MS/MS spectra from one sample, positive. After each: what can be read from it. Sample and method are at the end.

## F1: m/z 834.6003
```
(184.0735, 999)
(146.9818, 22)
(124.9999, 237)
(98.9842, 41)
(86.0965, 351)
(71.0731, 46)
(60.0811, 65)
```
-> [M+H]+ of PC 40:6, C48H84NO8P. It comes off at 5.5 min.
Peaks:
  184.0735 = C5H15NO4P+
  124.9999 = C2H6O4P+
  98.9842 = H4O4P+
  86.0965 = C5H12N+
  60.0811 = C3H10N+

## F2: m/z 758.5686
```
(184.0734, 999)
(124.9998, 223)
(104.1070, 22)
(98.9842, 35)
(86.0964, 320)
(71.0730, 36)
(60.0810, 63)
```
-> Level 3: PC 34:2 | C42H80NO8P | [M+H]+. It comes off at 5.5 min.
Peaks:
  184.0734 = C5H15NO4P+
  124.9998 = C2H6O4P+
  86.0964 = C5H12N+
  60.0810 = C3H10N+

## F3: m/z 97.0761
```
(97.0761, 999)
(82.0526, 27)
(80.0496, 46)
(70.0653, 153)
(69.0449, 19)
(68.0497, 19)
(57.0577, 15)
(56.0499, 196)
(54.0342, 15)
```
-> The ion is C5H9N2+. It comes off at 5.5 min.
Peaks:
  97.0761 = C5H9N2+ precursor
  80.0496 = C5H6N+ (NH3 lost)
  70.0653 = C4H8N+ (HCN lost)
  69.0449 = C3H5N2+ (C2H4 lost)
  68.0497 = C4H6N+ (CH3N lost)
  56.0499 = C3H6N+ (C2H3N lost)
  54.0342 = C3H4N+ (C2H5N lost)

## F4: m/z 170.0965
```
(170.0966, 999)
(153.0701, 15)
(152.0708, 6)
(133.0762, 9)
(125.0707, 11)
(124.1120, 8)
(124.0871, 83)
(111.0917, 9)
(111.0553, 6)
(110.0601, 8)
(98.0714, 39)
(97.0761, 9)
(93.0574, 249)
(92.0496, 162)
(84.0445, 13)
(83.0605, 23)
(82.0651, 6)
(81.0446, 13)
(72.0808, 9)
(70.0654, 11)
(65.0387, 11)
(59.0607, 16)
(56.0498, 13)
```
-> The ion is C12H12N+. Class: Benzene and substituted derivatives. It comes off at 5.5 min.
Peaks:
  170.0966 = C12H12N+ precursor
  153.0701 = C12H9+ (NH3 lost)
  93.0574 = C6H7N+•
  92.0496 = C6H6N+ (C6H6 lost)
  70.0654 = C4H8N+ (C8H4 lost)
  65.0387 = C5H5+ (C7H7N lost)
  56.0498 = C3H6N+ (C9H6 lost)

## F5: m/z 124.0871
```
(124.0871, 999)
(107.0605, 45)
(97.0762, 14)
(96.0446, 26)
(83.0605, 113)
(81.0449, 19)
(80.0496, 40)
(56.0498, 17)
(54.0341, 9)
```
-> The ion is C6H10N3+. It comes off at 5.6 min.
Peaks:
  124.0871 = C6H10N3+ precursor
  107.0605 = C6H7N2+ (NH3 lost)
  97.0762 = C5H9N2+ (HCN lost)
  83.0605 = C4H7N2+ (C2H3N lost)
  81.0449 = C4H5N2+ (C2H5N lost)
  80.0496 = C5H6N+ (CH4N2 lost)
  56.0498 = C3H6N+ (C3H4N2 lost)
  54.0341 = C3H4N+ (C3H6N2 lost)

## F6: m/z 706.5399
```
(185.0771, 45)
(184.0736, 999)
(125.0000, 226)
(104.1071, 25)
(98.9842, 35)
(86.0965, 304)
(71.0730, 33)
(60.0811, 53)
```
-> [M+H]+ of PC 30:0, C38H76NO8P (rule-based lipid annotation). It comes off at 5.6 min.
Peaks:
  184.0736 = C5H15NO4P+
  125.0000 = C2H6O4P+
  86.0965 = C5H12N+
  60.0811 = C3H10N+

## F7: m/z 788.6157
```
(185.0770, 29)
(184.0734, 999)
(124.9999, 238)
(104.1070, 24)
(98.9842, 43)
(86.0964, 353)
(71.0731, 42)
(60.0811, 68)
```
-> PC 36:1, C44H86NO8P, [M+H]+; phosphatidylcholine by its class-specific fragments. It comes off at 5.6 min.
Peaks:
  184.0734 = C5H15NO4P+
  124.9999 = C2H6O4P+
  98.9842 = H4O4P+
  86.0964 = C5H12N+
  60.0811 = C3H10N+

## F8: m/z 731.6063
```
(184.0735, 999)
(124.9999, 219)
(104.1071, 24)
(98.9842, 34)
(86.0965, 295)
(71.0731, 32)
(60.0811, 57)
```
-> Level 3: SM 36:1;O2 | C41H83N2O6P | [M+H]+. Only the total of carbons and double bonds is known. It comes off at 5.6 min.
Peaks:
  184.0735 = C5H15NO4P+
  124.9999 = C2H6O4P+
  86.0965 = C5H12N+
  60.0811 = C3H10N+

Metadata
Species: Mus musculus
MS platform: Q Exactive
Study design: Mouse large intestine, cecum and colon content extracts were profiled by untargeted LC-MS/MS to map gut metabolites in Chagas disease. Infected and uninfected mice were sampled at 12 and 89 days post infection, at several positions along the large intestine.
Treatment: uninfected control
Health: healthy
Setting: 7.5 cm from anus
Method: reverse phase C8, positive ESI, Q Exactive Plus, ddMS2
Time: 12 days post infection
Material: large intestine tissue
Project: Mice GIMap Large-Intestine Positive
Accession: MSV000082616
